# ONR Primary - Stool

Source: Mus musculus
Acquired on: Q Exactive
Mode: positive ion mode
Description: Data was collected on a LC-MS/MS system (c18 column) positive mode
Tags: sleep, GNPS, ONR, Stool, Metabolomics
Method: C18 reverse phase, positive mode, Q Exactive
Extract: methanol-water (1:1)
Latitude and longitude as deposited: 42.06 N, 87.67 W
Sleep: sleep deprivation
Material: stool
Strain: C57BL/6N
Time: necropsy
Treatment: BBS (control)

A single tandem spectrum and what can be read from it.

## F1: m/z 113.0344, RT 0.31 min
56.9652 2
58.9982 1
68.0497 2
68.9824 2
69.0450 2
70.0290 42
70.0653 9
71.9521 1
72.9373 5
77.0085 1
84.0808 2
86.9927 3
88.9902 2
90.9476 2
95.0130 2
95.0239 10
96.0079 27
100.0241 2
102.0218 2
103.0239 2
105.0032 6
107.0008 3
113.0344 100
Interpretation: C4H5N2O2+; most likely C4H4N2O2 as [M+H]+. No structure assigned.
Assigned peaks: m/z 113.0344 precursor; m/z 96.0079 C4H2NO2+ (NH3 lost); m/z 95.0239 C4H3N2O+ (H2O lost); m/z 70.0290 C3H4NO+ (HNCO lost); m/z 69.0450 C3H5N2+ (CO2 lost)
Structure candidates for C4H4N2O2 [M+H]+, most likely first: 0.25 Uracil, O=c1cc[nH]c(=O)[nH]1; 0.75 none of these
